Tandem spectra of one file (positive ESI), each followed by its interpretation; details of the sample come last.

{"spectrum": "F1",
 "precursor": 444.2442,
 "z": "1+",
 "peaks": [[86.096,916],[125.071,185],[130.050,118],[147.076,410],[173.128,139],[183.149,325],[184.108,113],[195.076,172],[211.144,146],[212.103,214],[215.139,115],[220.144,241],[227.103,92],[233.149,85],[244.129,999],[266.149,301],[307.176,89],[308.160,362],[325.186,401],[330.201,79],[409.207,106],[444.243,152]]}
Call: C19H34N5O7+; most likely C19H33N5O7 as [M+H]+. No structure assigned. Estimated probability 0.99. Observed at 0.8 min.
Fragment ions: m/z 444.243 C19H34N5O7+ (precursor); m/z 409.207 C19H29N4O6+ loss of H2O + NH3; m/z 330.201 C15H28N3O5+; m/z 325.186 C15H25N4O4+; m/z 308.160 C15H22N3O4+; m/z 266.149 C13H20N3O3+; m/z 244.129 C10H18N3O4+; m/z 233.149 C10H21N2O4+; m/z 227.103 C10H15N2O4+; m/z 220.144 C12H18N3O+; m/z 215.139 C10H19N2O3+; m/z 212.103 C9H14N3O3+; m/z 211.144 C11H19N2O2+; m/z 195.076 C9H11N2O3+; m/z 184.108 C8H14N3O2+; m/z 183.149 C10H19N2O+; m/z 173.128 C8H17N2O2+; m/z 147.076 C5H11N2O3+; m/z 130.050 C5H8NO3+; m/z 125.071 C6H9N2O+; m/z 86.096 C5H12N+

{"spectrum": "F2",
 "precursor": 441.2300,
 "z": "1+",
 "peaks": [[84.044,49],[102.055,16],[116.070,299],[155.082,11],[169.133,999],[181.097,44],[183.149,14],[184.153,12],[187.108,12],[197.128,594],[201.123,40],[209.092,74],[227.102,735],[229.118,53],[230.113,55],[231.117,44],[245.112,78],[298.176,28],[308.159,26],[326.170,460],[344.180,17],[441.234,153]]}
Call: C20H33N4O7+; most likely C20H32N4O7 as [M+H]+. No structure assigned. Class: Polypeptides. Estimated probability 1.00. Observed at 0.8 min.
Ranked candidates for C20H32N4O7 [M+H]+: CC(C)C(NC(=O)C1CCCN1)C(=O)NC(CCC(=O)O)C(=O)N1CCCC1C(=O)O (in silico) (0.22); not listed (0.78)
Fragment ions: m/z 441.234 C20H33N4O7+ (precursor); m/z 326.170 C15H24N3O5+; m/z 245.112 C10H17N2O5+; m/z 231.117 C18H15+; m/z 230.113 C9H16N3O4+; m/z 229.118 C10H17N2O4+; m/z 227.102 C10H15N2O4+; m/z 209.092 C10H13N2O3+; m/z 201.123 C9H17N2O3+; m/z 197.128 C10H17N2O2+; m/z 181.097 C9H13N2O2+; m/z 169.133 C9H17N2O+; m/z 116.070 C5H10NO2+; m/z 84.044 C4H6NO+

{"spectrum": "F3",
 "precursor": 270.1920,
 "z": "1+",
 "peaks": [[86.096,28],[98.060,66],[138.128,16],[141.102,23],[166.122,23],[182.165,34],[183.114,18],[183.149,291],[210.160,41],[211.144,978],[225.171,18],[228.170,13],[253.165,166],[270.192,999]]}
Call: The ion is C12H24N5O2+. Class: Carboxylic acids and derivatives. Estimated probability 1.00. Observed at 0.8 min.
Fragment ions: m/z 270.192 C12H24N5O2+ (precursor); m/z 253.165 C12H21N4O2+ loss of NH3; m/z 211.144 C11H19N2O2+ loss of CH5N3; m/z 210.160 C11H20N3O+ loss of CH4N2O; m/z 183.149 C10H19N2O+ loss of C2H5N3O; m/z 98.060 C5H8NO+

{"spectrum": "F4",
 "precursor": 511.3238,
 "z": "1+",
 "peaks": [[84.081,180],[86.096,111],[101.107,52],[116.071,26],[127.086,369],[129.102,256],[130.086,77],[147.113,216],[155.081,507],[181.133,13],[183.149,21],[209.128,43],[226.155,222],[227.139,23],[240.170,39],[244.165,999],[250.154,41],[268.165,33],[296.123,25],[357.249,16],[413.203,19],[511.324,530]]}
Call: The ion is C24H43N6O6+. Class: Polypeptides. Estimated probability 1.00. Observed at 0.8 min.
Fragment ions: m/z 511.324 C24H43N6O6+ (precursor); m/z 250.154 C13H20N3O2+; m/z 244.165 C11H22N3O3+; m/z 226.155 C11H20N3O2+; m/z 209.128 C11H17N2O2+; m/z 155.081 C7H11N2O2+; m/z 147.113 C6H15N2O2+; m/z 130.086 C6H12NO2+; m/z 129.102 C6H13N2O+; m/z 127.086 C6H11N2O+; m/z 101.107 C5H13N2+; m/z 86.096 C5H12N+; m/z 84.081 C5H10N+

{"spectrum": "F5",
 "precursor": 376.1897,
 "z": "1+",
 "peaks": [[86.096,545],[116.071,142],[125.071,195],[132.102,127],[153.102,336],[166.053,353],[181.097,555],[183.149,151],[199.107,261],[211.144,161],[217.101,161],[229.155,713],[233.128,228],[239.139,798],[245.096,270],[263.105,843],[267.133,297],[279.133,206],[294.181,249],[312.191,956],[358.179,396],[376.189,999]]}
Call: C16H30N3O5S+; most likely C16H29N3O5S as [M+H]+. No structure assigned. Estimated probability 1.00. Observed at 0.8 min.
Ranked candidates for C16H29N3O5S [M+H]+: CC(C)CC(NC(=O)C1CCCN1C(=O)C(N)CCS(C)=O)C(=O)O (in silico) (0.13); CCC(C)C(NC(=O)C1CCCN1C(=O)C(N)CCS(C)=O)C(=O)O (in silico) (0.09); not listed (0.78)
Fragment ions: m/z 376.189 C16H30N3O5S+ (precursor); m/z 358.179 C16H28N3O4S+ loss of H2O; m/z 312.191 C15H26N3O4+ loss of CH4OS; m/z 294.181 C15H24N3O3+ loss of CH6O2S; m/z 279.133 C14H19N2O4+ loss of C2H11NOS; m/z 267.133 C13H19N2O4+; m/z 263.105 C10H19N2O4S+; m/z 245.096 C10H17N2O3S+; m/z 239.139 C12H19N2O3+; m/z 233.128 C13H17N2O2+; m/z 229.155 C11H21N2O3+; m/z 217.101 C9H17N2O2S+; m/z 211.144 C11H19N2O2+; m/z 199.107 C9H15N2O3+; m/z 183.149 C10H19N2O+; m/z 181.097 C9H13N2O2+; m/z 166.053 C5H12NO3S+; m/z 153.102 C8H13N2O+; m/z 132.102 C6H14NO2+; m/z 125.071 C6H9N2O+; m/z 116.071 C5H10NO2+; m/z 86.096 C5H12N+

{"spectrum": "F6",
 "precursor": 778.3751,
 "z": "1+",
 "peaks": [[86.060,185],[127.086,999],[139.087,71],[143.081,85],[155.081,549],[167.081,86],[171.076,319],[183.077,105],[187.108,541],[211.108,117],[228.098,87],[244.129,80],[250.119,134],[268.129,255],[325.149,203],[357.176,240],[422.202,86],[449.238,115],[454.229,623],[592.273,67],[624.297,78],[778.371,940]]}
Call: C34H52N9O12+; most likely C34H51N9O12 as [M+H]+. No structure assigned. Class: Polypeptides. Estimated probability 0.94. Observed at 0.8 min.
Ranked candidates for C34H51N9O12 [M+H]+: CC(NC(=O)C1CCCN1C(=O)CNC(=O)C1CC(O)CN1C(=O)C1CCCN1C(=O)CNC(=O)C1CC(O)CN1C(=O)C1CCCN1C(=O)CN)C(=O)O (in silico) (0.18); not listed (0.82)
Fragment ions: m/z 778.371 C34H52N9O12+ (precursor); m/z 250.119 C12H16N3O3+; m/z 211.108 C10H15N2O3+; m/z 187.108 C8H15N2O3+; m/z 183.077 C8H11N2O3+; m/z 171.076 C7H11N2O3+; m/z 167.081 C8H11N2O2+; m/z 155.081 C7H11N2O2+; m/z 143.081 C6H11N2O2+; m/z 139.087 C7H11N2O+; m/z 127.086 C6H11N2O+; m/z 86.060 C4H8NO+

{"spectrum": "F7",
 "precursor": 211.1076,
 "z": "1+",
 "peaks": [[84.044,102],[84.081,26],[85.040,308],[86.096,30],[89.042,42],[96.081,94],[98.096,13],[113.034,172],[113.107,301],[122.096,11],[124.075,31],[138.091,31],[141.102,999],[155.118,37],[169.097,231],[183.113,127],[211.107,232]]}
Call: The ion is C10H15N2O3+. Class: Carboxylic acids and derivatives. Estimated probability 0.94. Observed at 0.8 min.
Ranked candidates for C10H14N2O3 [M+H]+: 1-acetyl-3-(2-methylpropylidene)piperazine-2,5-dione, CC(=O)N1CC(=O)NC(=CC(C)C)C1=O (0.16); not listed (0.84)
Fragment ions: m/z 211.107 C10H15N2O3+ (precursor); m/z 183.113 C9H15N2O2+ loss of CO; m/z 169.097 C8H13N2O2+ loss of C2H2O; m/z 141.102 C7H13N2O+ loss of C3H2O2; m/z 113.107 C6H13N2+ loss of C4H2O3; m/z 113.034 C4H5N2O2+ loss of C6H10O; m/z 96.081 C6H10N+; m/z 85.040 C3H5N2O+; m/z 84.044 C4H6NO+

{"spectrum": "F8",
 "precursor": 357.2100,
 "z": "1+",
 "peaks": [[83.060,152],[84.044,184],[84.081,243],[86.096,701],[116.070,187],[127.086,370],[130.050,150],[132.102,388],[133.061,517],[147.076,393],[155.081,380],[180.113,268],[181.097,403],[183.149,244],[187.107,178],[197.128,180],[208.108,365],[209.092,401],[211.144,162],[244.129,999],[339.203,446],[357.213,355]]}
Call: C16H29N4O5+; most likely C16H28N4O5 as [M+H]+. No structure assigned. Estimated probability 0.95. Observed at 0.8 min.
Ranked candidates for C16H28N4O5 [M+H]+: Ile-Pro-Gln, CCC(C)C(N)C(=O)N1CCCC1C(=O)NC(CCC(N)=O)C(=O)O (0.12); Leu-Pro-Gln, CC(C)CC(N)C(=O)N1CCCC1C(=O)NC(CCC(N)=O)C(=O)O (0.12); not listed (0.76)
Fragment ions: m/z 357.213 C16H29N4O5+ (precursor); m/z 339.203 C16H27N4O4+ loss of H2O; m/z 244.129 C10H18N3O4+; m/z 211.144 C11H19N2O2+; m/z 209.092 C10H13N2O3+; m/z 208.108 C10H14N3O2+; m/z 197.128 C10H17N2O2+; m/z 187.107 C8H15N2O3+; m/z 183.149 C10H19N2O+; m/z 181.097 C9H13N2O2+; m/z 180.113 C9H14N3O+; m/z 155.081 C7H11N2O2+; m/z 147.076 C5H11N2O3+; m/z 133.061 C4H9N2O3+; m/z 132.102 C6H14NO2+; m/z 130.050 C5H8NO3+; m/z 127.086 C6H11N2O+; m/z 116.070 C5H10NO2+; m/z 86.096 C5H12N+; m/z 84.081 C5H10N+; m/z 84.044 C4H6NO+; m/z 83.060 C4H7N2+

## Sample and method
Source: Pseudomonas
Acquired on: Q Exactive
Dataset: Fractions Pseudomonas
